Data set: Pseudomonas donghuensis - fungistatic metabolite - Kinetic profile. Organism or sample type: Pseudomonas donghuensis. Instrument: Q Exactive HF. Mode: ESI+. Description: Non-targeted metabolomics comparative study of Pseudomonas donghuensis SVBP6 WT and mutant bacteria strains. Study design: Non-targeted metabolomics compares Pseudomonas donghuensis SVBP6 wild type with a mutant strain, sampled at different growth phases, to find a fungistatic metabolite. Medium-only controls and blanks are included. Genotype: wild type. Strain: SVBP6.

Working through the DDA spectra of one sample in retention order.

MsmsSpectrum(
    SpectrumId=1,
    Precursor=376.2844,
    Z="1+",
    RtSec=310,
    peak_list=[(55.055,0.172,"C4H7+"),(57.070,0.055,"C4H9+"),(69.070,0.183,"C5H9+"),(74.097,0.055,"C4H12N+"),(83.086,0.065,"C6H11+"),(91.055,0.135,"C7H7+"),(107.049,0.076,"C7H7O+"),(119.049,0.106,"C8H7O+"),(121.065,0.353,"C8H9O+"),(135.044,0.072,"C8H7O2+"),(136.075,0.295,"C8H10NO+"),(150.091,0.126,"C9H12NO+"),(223.166,0.068),(330.279,1.000,"C22H36NO+")]
)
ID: Likely formula C23H37NO3 ([M+H]+, ion C23H38NO3+). (p = 0.95).
Possible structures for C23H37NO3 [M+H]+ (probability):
- CCCCC=CCCCCCCCCNC(Cc1ccc(O)cc1)C(=O)O (in silico): 0.16
- not listed: 0.84

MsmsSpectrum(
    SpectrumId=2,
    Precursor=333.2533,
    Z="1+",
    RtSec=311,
    peak_list=[(55.055,0.092,"C4H7+"),(57.070,0.025),(69.071,0.129,"C5H9+"),(83.086,0.051,"C6H11+"),(91.055,0.022),(108.044,0.020),(112.040,0.081,"C5H6NO2+"),(121.040,0.486,"C6H5N2O+"),(139.050,1.000,"C6H7N2O2+"),(219.743,0.031),(315.241,0.021),(333.253,0.943,"C20H33N2O2+ precursor")]
)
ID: Likely formula C20H32N2O2 ([M+H]+, ion C20H33N2O2+). (p = 0.77)

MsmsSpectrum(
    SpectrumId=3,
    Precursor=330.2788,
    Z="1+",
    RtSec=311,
    peak_list=[(55.055,0.061,"C4H7+"),(69.070,0.080,"C5H9+"),(83.086,0.037,"C6H11+"),(91.054,0.071,"C7H7+"),(119.049,0.064,"C8H7O+"),(121.065,0.220,"C8H9O+"),(136.075,0.211,"C8H10NO+"),(150.091,0.071,"C9H12NO+"),(163.172,0.024),(223.163,0.037),(270.146,0.031),(303.328,0.029),(330.279,1.000,"C22H36NO+ precursor")]
)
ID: Ion formula probably C22H36NO+. (p = 0.90) Co-elutes with 1, which gives this ion as a fragment: possibly formed in the source.

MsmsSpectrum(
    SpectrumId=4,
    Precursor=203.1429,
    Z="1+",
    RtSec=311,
    peak_list=[(57.070,0.133,"C4H9+"),(69.071,0.340,"C5H9+"),(95.049,0.205,"C6H7O+"),(97.065,0.155,"C6H9O+"),(119.085,0.221,"C9H11+"),(133.101,0.128,"C10H13+"),(143.085,0.235,"C11H11+"),(145.101,0.188,"C11H13+"),(157.101,0.284,"C12H13+"),(159.117,0.225,"C12H15+"),(161.096,0.157,"C11H13O+"),(170.108,0.166,"C13H14+•"),(185.133,0.358,"C14H17+"),(203.143,1.000,"C14H19O+ precursor")]
)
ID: Ion formula C14H19O+; adduct and structure open. (p = 1.00)

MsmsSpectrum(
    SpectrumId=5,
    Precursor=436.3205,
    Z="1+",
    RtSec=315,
    peak_list=[(57.071,0.018,"C4H9+"),(105.070,0.053,"C8H9+"),(107.049,0.328,"C7H7O+"),(109.076,0.010),(131.049,0.011),(133.065,0.050,"C9H9O+"),(146.060,0.012),(148.076,0.131,"C9H10NO+"),(160.076,0.082,"C10H10NO+"),(223.075,0.091,"C15H11O2+"),(240.102,0.022,"C15H14NO2+"),(330.279,0.021,"C22H36NO+"),(342.278,0.061,"C23H36NO+"),(436.320,1.000,"C29H42NO2+ precursor")]
)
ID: Ion formula probably C29H42NO2+. (p = 0.67)
